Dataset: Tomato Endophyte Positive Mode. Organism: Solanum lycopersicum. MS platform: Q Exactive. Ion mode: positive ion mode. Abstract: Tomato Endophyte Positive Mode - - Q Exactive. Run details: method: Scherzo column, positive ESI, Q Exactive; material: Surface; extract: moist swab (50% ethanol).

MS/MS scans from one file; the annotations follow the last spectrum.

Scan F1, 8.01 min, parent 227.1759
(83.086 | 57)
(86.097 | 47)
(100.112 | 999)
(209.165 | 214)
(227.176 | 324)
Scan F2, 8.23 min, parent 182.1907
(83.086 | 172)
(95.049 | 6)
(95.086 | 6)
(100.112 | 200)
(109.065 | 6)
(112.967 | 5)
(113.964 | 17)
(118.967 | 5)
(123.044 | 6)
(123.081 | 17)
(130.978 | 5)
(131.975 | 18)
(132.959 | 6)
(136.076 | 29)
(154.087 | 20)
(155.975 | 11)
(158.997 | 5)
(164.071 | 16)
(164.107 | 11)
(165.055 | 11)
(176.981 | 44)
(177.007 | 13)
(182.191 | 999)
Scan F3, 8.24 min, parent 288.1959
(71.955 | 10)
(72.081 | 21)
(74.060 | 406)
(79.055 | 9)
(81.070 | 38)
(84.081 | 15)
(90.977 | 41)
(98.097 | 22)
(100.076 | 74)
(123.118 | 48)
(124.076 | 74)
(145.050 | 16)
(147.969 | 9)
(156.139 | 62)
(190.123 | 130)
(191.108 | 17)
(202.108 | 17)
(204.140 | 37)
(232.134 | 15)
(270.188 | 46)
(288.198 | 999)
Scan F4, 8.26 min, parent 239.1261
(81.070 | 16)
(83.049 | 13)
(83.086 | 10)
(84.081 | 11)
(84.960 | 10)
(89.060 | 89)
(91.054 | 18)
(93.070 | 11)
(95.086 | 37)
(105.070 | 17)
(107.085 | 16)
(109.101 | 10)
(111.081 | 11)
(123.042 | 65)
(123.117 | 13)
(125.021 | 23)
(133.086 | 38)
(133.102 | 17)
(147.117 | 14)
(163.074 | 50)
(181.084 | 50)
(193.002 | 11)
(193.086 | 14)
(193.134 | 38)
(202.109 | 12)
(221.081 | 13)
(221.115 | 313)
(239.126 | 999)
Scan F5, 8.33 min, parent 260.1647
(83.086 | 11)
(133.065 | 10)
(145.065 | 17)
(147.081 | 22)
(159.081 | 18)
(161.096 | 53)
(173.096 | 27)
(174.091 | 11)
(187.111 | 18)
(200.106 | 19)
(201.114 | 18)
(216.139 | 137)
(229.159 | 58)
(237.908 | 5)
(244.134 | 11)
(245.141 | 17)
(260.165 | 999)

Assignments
F1 (227.1759): Ion formula C12H23N2O2+; adduct and structure open.
Peak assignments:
83.086: C6H11+
86.097: C5H12N+
100.112: C6H14N+
209.165: C12H21N2O+ loss of H2O
227.176: precursor
F2 (182.1907): Ion formula C12H24N+; adduct and structure open. Class: Organonitrogen compounds.
Peak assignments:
83.086: C6H11+ loss of C6H13N
100.112: C6H14N+ loss of C6H10
182.191: precursor
F3 (288.1959): Ion formula C18H26NO2+; adduct and structure open.
Peak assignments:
72.081: C4H10N+
74.060: C3H8NO+
81.070: C6H9+
98.097: C6H12N+
100.076: C5H10NO+
123.118: C9H15+
124.076: C7H10NO+
156.139: C9H18NO+
190.123: C12H16NO+ loss of C6H10O
191.108: C12H15O2+ loss of C6H11N
204.140: C13H18NO+ loss of C5H8O
288.198: precursor
F4 (239.1261): Ion C11H20NaO4+, likely [M+Na]+ of C11H20O4; structure open.
Peak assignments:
81.070: C6H9+
83.049: C5H7O+
89.060: C4H9O2+
91.054: C7H7+
95.086: C7H11+
105.070: C8H9+
107.085: C8H11+
123.042: C5H8NaO2+
123.117: C9H15+
125.021: C4H6NaO3+
133.086: C6H13O3+
133.102: C10H13+
147.117: C11H15+ loss of H5NaO4
163.074: C8H12NaO2+ loss of C3H8O2
181.084: C8H14NaO3+ loss of C3H6O
221.115: C11H18NaO3+ loss of H2O
239.126: precursor
F5 (260.1647): Ion C16H22NO2+, likely [M+H]+ of C16H21NO2; structure open. Confidence 0.72.
Peak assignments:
83.086: C6H11+
133.065: C9H9O+
145.065: C10H9O+
147.081: C10H11O+
159.081: C11H11O+
161.096: C11H13O+ loss of C5H9NO
173.096: C12H13O+ loss of C4H9NO
174.091: C11H12NO+ loss of C5H10O
187.111: C13H15O+ loss of C3H7NO
200.106: C13H14NO+ loss of C3H8O
216.139: C14H18NO+ loss of C2H4O
244.134: C15H18NO2+ loss of CH4
245.141: C15H19NO2+•
260.165: precursor
Candidates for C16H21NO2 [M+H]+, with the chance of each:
COc1cc2c(cc1OC)C1(CCCC1)CN=C2C: 26%
CC1C2C3OCCN2CCC1(C)c1cc(O)ccc13: 24%
1-cyclopentyl-6,7-dimethoxy-3,4-dihydroisoquinoline, COc1cc2c(cc1OC)C(C1CCCC1)=NCC2: 8%
something else: 42%
